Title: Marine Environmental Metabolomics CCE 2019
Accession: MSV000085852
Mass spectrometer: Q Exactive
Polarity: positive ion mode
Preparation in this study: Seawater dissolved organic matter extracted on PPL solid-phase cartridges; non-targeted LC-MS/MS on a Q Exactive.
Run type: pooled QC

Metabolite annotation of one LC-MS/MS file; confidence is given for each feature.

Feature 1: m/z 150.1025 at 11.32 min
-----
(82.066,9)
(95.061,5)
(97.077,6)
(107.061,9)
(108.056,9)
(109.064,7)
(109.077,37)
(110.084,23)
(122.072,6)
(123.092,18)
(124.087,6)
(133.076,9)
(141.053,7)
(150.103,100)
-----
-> Ion formula C8H12N3+; adduct and structure open.
Peak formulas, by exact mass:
  82.066 = C5H8N+ loss of C3H4N2
  95.061 = C5H7N2+ loss of C3H5N
  97.077 = C5H9N2+ loss of C3H3N
  107.061 = C6H7N2+ loss of C2H5N
  108.056 = C5H6N3+ loss of C3H6
  109.064 = C5H7N3+•
  109.077 = C6H9N2+ loss of C2H3N
  122.072 = C6H8N3+ loss of C2H4
  123.092 = C7H11N2+ loss of HCN
  124.087 = C6H10N3+ loss of C2H2
  133.076 = C8H9N2+ loss of NH3
  150.103 = precursor

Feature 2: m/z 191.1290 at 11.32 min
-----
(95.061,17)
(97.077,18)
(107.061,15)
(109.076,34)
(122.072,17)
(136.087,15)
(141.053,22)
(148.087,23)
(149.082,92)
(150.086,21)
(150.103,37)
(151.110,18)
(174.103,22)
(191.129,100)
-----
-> Ion formula C10H15N4+; adduct and structure open.
Peak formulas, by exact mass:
  95.061 = C5H7N2+ loss of C5H8N2
  97.077 = C5H9N2+ loss of C5H6N2
  107.061 = C6H7N2+ loss of C4H8N2
  109.076 = C6H9N2+ loss of C4H6N2
  122.072 = C6H8N3+ loss of C4H7N
  136.087 = C7H10N3+ loss of C3H5N
  148.087 = C8H10N3+ loss of C2H5N
  149.082 = C7H9N4+ loss of C3H6
  150.103 = C8H12N3+ loss of C2H3N
  151.110 = C8H13N3+•
  174.103 = C10H12N3+ loss of NH3
  191.129 = precursor

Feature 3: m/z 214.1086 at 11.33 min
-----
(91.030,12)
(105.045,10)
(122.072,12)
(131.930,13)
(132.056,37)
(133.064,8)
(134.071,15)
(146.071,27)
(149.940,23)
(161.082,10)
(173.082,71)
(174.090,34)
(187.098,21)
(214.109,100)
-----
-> Ion formula C11H12N5+; adduct and structure open.
Peak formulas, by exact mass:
  91.030 = C5H3N2+
  105.045 = C6H5N2+
  122.072 = C6H8N3+ loss of C5H4N2
  132.056 = C7H6N3+ loss of C4H6N2
  133.064 = C7H7N3+•
  134.071 = C7H8N3+ loss of C4H4N2
  146.071 = C8H8N3+ loss of C3H4N2
  161.082 = C8H9N4+ loss of C3H3N
  173.082 = C9H9N4+ loss of C2H3N
  174.090 = C9H10N4+•
  187.098 = C10H11N4+ loss of HCN
  214.109 = precursor
